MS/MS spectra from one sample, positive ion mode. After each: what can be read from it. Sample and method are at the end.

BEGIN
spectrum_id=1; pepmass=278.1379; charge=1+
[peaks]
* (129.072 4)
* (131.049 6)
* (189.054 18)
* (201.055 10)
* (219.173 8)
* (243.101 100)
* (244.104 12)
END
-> Likely formula C15H16O4 ([M+NH4]+, ion C15H20NO4+). Likely class: Coumarins and derivatives. Confidence 0.96. Retention 3.9 min.
Peak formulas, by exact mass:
  243.101 C15H15O3+ loss of H2O + NH3
  201.055 C12H9O3+ loss of C3H11NO
  189.054 C11H9O3+ loss of C4H11NO
  131.049 C9H7O+

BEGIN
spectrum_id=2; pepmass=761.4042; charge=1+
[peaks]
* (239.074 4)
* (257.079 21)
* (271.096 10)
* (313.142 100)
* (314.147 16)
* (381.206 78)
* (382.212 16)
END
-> Ion formula C48H57O8+; adduct and structure open. Likely class: Coumarins and derivatives. Confidence 0.98. Retention 9.3 min.
Peak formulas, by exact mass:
  381.206 C24H29O4+
  313.142 C19H21O4+
  271.096 C16H15O4+
  257.079 C15H13O4+
  239.074 C8H15O8+

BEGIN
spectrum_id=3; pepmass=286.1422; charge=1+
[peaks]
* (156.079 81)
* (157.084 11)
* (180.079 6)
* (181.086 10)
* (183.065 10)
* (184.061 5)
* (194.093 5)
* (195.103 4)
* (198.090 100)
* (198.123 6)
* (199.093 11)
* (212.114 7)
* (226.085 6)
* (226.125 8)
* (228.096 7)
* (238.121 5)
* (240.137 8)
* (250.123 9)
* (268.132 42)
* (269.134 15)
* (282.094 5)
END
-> Likely formula C17H19NO3 ([M+H]+, ion C17H20NO3+). Confidence 0.78. Retention 3.9 min.
Peak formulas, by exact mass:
  268.132 C17H18NO2+ loss of H2O
  250.123 C17H16NO+ loss of 2 H2O
  240.137 C16H18NO+ loss of CH2O2
  238.121 C16H16NO+ loss of CH4O2
  226.085 C14H12NO2+ loss of C3H8O
  198.090 C13H12NO+ loss of C4H8O2
  181.086 C10H13O3+
  180.079 C13H10N+
  156.079 C11H10N+

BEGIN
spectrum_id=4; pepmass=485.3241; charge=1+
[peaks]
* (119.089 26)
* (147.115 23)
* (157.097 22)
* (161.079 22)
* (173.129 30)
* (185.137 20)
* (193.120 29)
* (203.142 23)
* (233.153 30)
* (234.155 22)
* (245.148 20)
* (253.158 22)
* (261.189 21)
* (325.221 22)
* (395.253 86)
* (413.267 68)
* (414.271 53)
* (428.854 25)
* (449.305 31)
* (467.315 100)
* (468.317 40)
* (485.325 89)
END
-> Ion formula C30H45O5+; adduct and structure open. Confidence 0.91. Retention 5.6 min.
Peak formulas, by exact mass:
  485.325 C30H45O5+ precursor
  467.315 C30H43O4+ loss of H2O
  449.305 C30H41O3+ loss of 2 H2O
  413.267 C26H37O4+ loss of C4H8O
  395.253 C26H35O3+ loss of C4H10O2
  253.158 C18H21O+
  233.153 C15H21O2+
  203.142 C14H19O+
  193.120 C12H17O2+
  161.079 C7H13O4+
  147.115 C11H15+

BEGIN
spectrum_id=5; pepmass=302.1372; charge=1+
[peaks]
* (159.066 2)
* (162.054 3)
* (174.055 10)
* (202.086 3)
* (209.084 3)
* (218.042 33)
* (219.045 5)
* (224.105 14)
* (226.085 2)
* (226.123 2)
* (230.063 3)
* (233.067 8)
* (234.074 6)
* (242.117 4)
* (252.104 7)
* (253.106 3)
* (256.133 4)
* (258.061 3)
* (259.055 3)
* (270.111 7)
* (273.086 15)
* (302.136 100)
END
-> Likely formula C17H19NO4 ([M+H]+, ion C17H20NO4+). Confidence 0.96. Retention 3.3 min.
Peak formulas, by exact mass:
  302.136 C17H20NO4+ precursor
  270.111 C16H16NO3+ loss of CH4O
  256.133 C16H18NO2+ loss of CH2O2
  242.117 C15H16NO2+ loss of C2H4O2
  234.074 C12H12NO4+ loss of C5H8
  226.123 C15H16NO+ loss of C2H4O3
  226.085 C14H12NO2+ loss of C3H8O2
  224.105 C15H14NO+ loss of C2H6O3
  218.042 C11H8NO4+ loss of C6H12
  202.086 C12H12NO2+
  174.055 C10H8NO2+
  162.054 C9H8NO2+
  159.066 C7H11O4+

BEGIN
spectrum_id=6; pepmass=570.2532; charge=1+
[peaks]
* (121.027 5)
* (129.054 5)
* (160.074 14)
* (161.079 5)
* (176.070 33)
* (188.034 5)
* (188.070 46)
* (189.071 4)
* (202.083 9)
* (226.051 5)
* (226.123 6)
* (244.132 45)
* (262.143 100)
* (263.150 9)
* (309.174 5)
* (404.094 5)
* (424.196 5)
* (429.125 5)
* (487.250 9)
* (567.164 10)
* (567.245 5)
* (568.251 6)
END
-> Likely formula C27H39NO12 ([M+H]+, ion C27H40NO12+). Confidence 0.91. Retention 3.4 min.
Peak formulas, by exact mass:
  487.250 C24H39O10+ loss of C3HNO2
  424.196 C21H30NO8+
  262.143 C15H20NO3+
  244.132 C15H18NO2+
  226.123 C15H16NO+
  188.070 C11H10NO2+
  188.034 C10H6NO3+
  176.070 C10H10NO2+
  160.074 C10H10NO+
  129.054 C6H9O3+
  121.027 C7H5O2+

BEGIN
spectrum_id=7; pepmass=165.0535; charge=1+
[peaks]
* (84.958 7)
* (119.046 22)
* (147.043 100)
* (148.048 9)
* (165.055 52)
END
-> Ion formula C9H9O3+; adduct and structure open. Likely class: Cinnamic acids and derivatives. Confidence 1.00. Retention 2.9 min.
Peak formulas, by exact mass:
  165.055 C9H9O3+ precursor
  147.043 C9H7O2+ loss of H2O

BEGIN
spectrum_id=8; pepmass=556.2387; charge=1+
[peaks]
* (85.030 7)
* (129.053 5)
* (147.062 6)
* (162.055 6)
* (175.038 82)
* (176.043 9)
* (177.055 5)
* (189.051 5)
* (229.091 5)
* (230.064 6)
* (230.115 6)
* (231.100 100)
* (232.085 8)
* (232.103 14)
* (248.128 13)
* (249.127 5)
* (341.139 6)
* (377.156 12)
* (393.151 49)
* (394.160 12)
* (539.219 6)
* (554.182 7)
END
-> Likely formula C26H34O12 ([M+NH4]+, ion C26H38NO12+). Likely class: Coumarins and derivatives. Confidence 0.91. Retention 2.9 min.
Peak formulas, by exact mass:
  393.151 C20H25O8+
  377.156 C20H25O7+
  249.127 C18H17O+
  248.128 C14H18NO3+
  231.100 C14H15O3+
  230.115 C14H16NO2+
  230.064 C9H12NO6+
  229.091 C7H17O8+
  177.055 C10H9O3+
  175.038 C10H7O3+
  162.055 C9H8NO2+
  129.053 C6H9O3+
Possible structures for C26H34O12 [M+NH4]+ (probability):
  CC(C)=CCc1c(OC2OC(COC3OC(C)C(O)C(O)C3O)C(O)C(O)C2O)ccc2ccc(=O)oc12 (in silico): 0.15
  CC(C)=CCc1cc2ccc(=O)oc2cc1OC1OC(COC2OC(C)C(O)C(O)C2O)C(O)C(O)C1O (in silico): 0.05
  other: 0.80

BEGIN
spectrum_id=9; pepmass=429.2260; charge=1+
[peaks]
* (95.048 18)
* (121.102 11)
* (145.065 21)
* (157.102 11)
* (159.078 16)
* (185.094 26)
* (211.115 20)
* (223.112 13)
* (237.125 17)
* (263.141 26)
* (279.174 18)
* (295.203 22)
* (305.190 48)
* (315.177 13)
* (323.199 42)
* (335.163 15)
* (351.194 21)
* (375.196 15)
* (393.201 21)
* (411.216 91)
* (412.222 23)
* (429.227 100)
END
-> Ion formula C25H33O6+; adduct and structure open. Confidence 0.99. Retention 4.6 min.
Peak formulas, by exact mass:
  429.227 C25H33O6+ precursor
  411.216 C25H31O5+ loss of H2O
  393.201 C25H29O4+ loss of 2 H2O
  375.196 C25H27O3+ loss of 3 H2O
  351.194 C23H27O3+ loss of C2H6O3
  335.163 C22H23O3+ loss of C3H10O3
  323.199 C22H27O2+
  315.177 C16H27O6+
  305.190 C22H25O+
  295.203 C21H27O+
  279.174 C20H23O+
  263.141 C19H19O+
  237.125 C17H17O+
  223.112 C16H15O+
  211.115 C8H19O6+
  185.094 C13H13O+
  145.065 C10H9O+
  95.048 C6H7O+

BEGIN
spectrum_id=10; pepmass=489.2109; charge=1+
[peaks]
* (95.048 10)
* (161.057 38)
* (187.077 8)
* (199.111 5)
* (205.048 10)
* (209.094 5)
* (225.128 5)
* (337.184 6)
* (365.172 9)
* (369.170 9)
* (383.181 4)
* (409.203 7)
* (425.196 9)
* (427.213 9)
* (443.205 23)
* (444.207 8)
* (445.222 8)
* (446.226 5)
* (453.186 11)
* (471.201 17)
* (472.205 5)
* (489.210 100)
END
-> Likely formula C26H32O9 ([M+H]+, ion C26H33O9+). Confidence 0.96. Retention 4.3 min.
Peak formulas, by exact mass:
  489.210 C26H33O9+ precursor
  471.201 C26H31O8+ loss of H2O
  453.186 C26H29O7+ loss of 2 H2O
  445.222 C25H33O7+ loss of CO2
  443.205 C25H31O7+ loss of CH2O2
  425.196 C25H29O6+ loss of CH2O2 + H2O
  383.181 C23H27O5+
  369.170 C22H25O5+
  365.172 C23H25O4+
  209.094 C15H13O+
  205.048 C11H9O4+
  199.111 C14H15O+
  161.057 C10H9O2+
  95.048 C6H7O+

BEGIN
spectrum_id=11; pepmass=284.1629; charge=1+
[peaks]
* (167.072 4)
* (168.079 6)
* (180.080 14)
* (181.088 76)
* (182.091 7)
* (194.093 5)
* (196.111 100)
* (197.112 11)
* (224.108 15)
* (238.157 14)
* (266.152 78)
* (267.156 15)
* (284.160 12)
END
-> Likely formula C18H21NO2 ([M+H]+, ion C18H22NO2+). Confidence 0.91. Retention 5.8 min.
Peak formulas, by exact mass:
  284.160 C18H22NO2+ precursor
  266.152 C18H20NO+ loss of H2O
  238.157 C17H20N+ loss of CH2O2
  196.111 C14H14N+ loss of C4H8O2
  180.080 C13H10N+
  168.079 C12H10N+

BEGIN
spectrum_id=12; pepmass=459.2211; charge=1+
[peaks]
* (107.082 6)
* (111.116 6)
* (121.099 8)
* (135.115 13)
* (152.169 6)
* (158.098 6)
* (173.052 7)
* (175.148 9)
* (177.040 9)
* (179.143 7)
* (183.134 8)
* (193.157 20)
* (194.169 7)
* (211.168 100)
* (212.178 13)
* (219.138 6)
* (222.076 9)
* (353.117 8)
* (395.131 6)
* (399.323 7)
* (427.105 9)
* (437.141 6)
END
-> Likely formula C22H34O10 ([M+H]+, ion C22H35O10+). Likely class: Fatty Acyls. Confidence 0.94. Retention 3.2 min.
Peak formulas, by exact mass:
  219.138 C14H19O2+
  211.168 C13H23O2+
  193.157 C13H21O+
  179.143 C12H19O+
  177.040 C6H9O6+
  175.148 C13H19+
  135.115 C10H15+
  111.116 C8H15+
Possible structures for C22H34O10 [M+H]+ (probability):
  CC1=CC(=O)CC(C)(C)C1CCC(C)OC1OC(COC(=O)CC(=O)O)C(O)C(O)C1O: 0.38
  other: 0.62

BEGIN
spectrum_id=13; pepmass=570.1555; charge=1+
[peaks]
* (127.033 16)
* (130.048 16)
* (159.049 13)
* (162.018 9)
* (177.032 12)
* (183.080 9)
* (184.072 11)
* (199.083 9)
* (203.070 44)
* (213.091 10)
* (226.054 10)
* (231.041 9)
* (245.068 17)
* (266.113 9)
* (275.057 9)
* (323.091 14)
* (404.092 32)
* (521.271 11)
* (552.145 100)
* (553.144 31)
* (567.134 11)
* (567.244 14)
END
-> Level 4: C25H21F2N7O7 | [M+H]+. Retention 3.5 min.
Peak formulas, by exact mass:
  552.145 C25H20F2N7O6+ loss of H2O

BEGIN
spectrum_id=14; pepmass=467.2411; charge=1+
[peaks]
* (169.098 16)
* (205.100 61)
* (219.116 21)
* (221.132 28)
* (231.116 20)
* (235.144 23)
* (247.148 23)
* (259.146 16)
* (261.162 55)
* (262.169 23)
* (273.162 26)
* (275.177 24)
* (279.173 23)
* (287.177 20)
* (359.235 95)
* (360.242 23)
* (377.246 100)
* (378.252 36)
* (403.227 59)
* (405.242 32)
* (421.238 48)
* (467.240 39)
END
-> Tentative composition C28H35O6+. Confidence 0.55. Retention 5.6 min.
Peak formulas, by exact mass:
  467.240 C28H35O6+ precursor
  421.238 C27H33O4+ loss of CH2O2
  405.242 C27H33O3+ loss of CH2O3
  403.227 C27H31O3+ loss of CH2O2 + H2O
  377.246 C26H33O2+ loss of C2H2O4
  359.235 C26H31O+
  287.177 C22H23+
  279.173 C20H23O+
  275.177 C21H23+
  273.162 C21H21+
  261.162 C20H21+
  259.146 C20H19+
  247.148 C19H19+
  231.116 C18H15+
  221.132 C17H17+
  219.116 C17H15+
  205.100 C16H13+

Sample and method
Organism or sample type: Citrus sinensis
Instrument: maXis 4G
Preparation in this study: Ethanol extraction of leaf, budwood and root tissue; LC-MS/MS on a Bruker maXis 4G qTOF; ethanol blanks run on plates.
Genotype: rootstock Swingle
Disease rating: 3
Setting: orchard grove
Extract: ethanol
Strain: Valencia scion
Material: Budwood
Study: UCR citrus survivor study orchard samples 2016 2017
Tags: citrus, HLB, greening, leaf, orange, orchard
